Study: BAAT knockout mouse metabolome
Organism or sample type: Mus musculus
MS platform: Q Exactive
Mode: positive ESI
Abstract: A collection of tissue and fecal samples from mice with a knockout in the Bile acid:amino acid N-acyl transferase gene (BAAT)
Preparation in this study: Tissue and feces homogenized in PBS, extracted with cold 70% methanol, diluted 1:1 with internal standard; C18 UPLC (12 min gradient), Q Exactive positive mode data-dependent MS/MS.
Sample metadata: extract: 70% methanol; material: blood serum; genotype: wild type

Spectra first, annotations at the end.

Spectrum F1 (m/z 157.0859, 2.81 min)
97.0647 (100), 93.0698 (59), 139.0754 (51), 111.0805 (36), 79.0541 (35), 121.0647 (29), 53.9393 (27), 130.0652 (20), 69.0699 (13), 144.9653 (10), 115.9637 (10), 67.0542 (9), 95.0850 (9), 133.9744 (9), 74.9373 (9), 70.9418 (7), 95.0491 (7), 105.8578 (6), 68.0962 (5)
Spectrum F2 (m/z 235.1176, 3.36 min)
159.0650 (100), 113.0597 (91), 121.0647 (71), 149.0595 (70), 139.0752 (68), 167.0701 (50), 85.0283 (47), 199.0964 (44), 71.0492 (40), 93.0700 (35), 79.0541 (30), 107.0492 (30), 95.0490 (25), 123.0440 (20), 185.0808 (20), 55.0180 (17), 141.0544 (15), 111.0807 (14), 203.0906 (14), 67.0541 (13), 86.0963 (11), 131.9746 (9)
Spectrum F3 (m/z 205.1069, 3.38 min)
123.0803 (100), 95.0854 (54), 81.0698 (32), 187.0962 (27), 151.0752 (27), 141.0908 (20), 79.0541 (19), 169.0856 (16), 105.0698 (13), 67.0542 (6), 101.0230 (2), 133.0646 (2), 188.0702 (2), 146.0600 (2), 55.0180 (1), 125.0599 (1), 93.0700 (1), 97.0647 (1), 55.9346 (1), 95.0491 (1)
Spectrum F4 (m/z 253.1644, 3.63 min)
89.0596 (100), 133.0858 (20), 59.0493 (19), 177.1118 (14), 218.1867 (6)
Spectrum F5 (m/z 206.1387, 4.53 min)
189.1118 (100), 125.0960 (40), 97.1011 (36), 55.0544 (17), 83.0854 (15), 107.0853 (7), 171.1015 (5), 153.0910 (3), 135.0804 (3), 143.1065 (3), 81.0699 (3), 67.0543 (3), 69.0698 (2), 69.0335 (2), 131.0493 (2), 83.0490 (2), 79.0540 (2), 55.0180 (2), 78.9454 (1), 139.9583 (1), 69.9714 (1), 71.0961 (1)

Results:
F1 (157.0859): The ion is C8H13O3+. Estimated probability 1.00.
Assigned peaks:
m/z 139.0754 C8H11O2+ (H2O lost)
m/z 121.0647 C8H9O+ (2 H2O lost)
m/z 111.0805 C7H11O+ (CH2O2 lost)
m/z 97.0647 C6H9O+ (C2H4O2 lost)
m/z 95.0850 C7H11+ (CH2O3 lost)
m/z 95.0491 C6H7O+ (C2H6O2 lost)
m/z 93.0698 C7H9+ (CH2O2 + H2O lost)
m/z 79.0541 C6H7+ (C2H6O3 lost)
m/z 69.0699 C5H9+ (C3H4O3 lost)
m/z 67.0542 C5H7+ (C3H6O3 lost)
F2 (235.1176): C10H19O6+ fits the precursor and fragments; [M+H]+ of C10H18O6. Structure not assigned.
Assigned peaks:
m/z 203.0906 C9H15O5+ (CH4O lost)
m/z 199.0964 C10H15O4+ (2 H2O lost)
m/z 185.0808 C9H13O4+ (CH6O2 lost)
m/z 167.0701 C9H11O3+ (CH8O3 lost)
m/z 159.0650 C7H11O4+ (C3H8O2 lost)
m/z 149.0595 C9H9O2+ (CH10O4 lost)
m/z 141.0544 C7H9O3+ (C3H10O3 lost)
m/z 139.0752 C8H11O2+ (C2H8O4 lost)
m/z 123.0440 C7H7O2+ (C3H12O4 lost)
m/z 121.0647 C8H9O+ (C2H10O5 lost)
m/z 113.0597 C6H9O2+ (C4H10O4 lost)
m/z 111.0807 C7H11O+ (C3H8O5 lost)
m/z 107.0492 C7H7O+ (C3H12O5 lost)
m/z 95.0490 C6H7O+ (C4H12O5 lost)
m/z 93.0700 C7H9+ (C3H10O6 lost)
m/z 85.0283 C4H5O2+ (C6H14O4 lost)
m/z 79.0541 C6H7+ (C4H12O6 lost)
m/z 71.0492 C4H7O+ (C6H12O5 lost)
m/z 67.0541 C5H7+ (C5H12O6 lost)
m/z 55.0180 C3H3O+ (C7H16O5 lost)
F3 (205.1069): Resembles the [M+H]+ spectrum of Hydroxysebacic acid (O=C(O)CCCCCCC(O)CC(=O)O, m/z 219.1227); the precursor differs by -CH2. Formula C9H16O5, [M+H]+. Suggests one CH2 fewer (demethylated form or lower homolog). Treat the relationship as a lead only.
Assigned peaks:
m/z 187.0962 C9H15O4+ (H2O lost)
m/z 169.0856 C9H13O3+ (2 H2O lost)
m/z 151.0752 C9H11O2+ (3 H2O lost)
m/z 141.0908 C8H13O2+ (CH2O2 + H2O lost)
m/z 133.0646 C9H9O+ (H8O4 lost)
m/z 123.0803 C8H11O+ (CH6O4 lost)
m/z 105.0698 C8H9+ (CH8O5 lost)
m/z 101.0230 C4H5O3+ (C5H12O2 lost)
m/z 95.0854 C7H11+ (C2H6O5 lost)
m/z 95.0491 C6H7O+ (C3H10O4 lost)
m/z 93.0700 C7H9+ (C2H8O5 lost)
m/z 81.0698 C6H9+ (C3H8O5 lost)
m/z 79.0541 C6H7+ (C3H10O5 lost)
m/z 67.0542 C5H7+ (C4H10O5 lost)
m/z 55.0180 C3H3O+ (C6H14O4 lost)
F4 (253.1644): C11H25O6+; most likely C11H24O6 as [M+H]+. No structure assigned.
Assigned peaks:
m/z 177.1118 C8H17O4+ (C3H8O2 lost)
m/z 133.0858 C6H13O3+ (C5H12O3 lost)
m/z 89.0596 C4H9O2+ (C7H16O4 lost)
m/z 59.0493 C3H7O+ (C8H18O5 lost)
F5 (206.1387): C9H20NO4+; most likely C9H16O4 as [M+NH4]+. No structure assigned. Estimated probability 0.94.
Structure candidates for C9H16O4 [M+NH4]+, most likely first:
Azelaic acid, O=C(O)CCCCCCCC(=O)O, p=27%
something else, p=73%
Assigned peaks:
m/z 189.1118 C9H17O4+ (NH3 lost)
m/z 171.1015 C9H15O3+ (H2O + NH3 lost)
m/z 125.0960 C8H13O+ (CH7NO3 lost)
m/z 107.0853 C8H11+ (CH9NO4 lost)
m/z 97.1011 C7H13+ (C2H7NO4 lost)
m/z 83.0854 C6H11+ (C3H9NO4 lost)
m/z 55.0544 C4H7+ (C5H13NO4 lost)
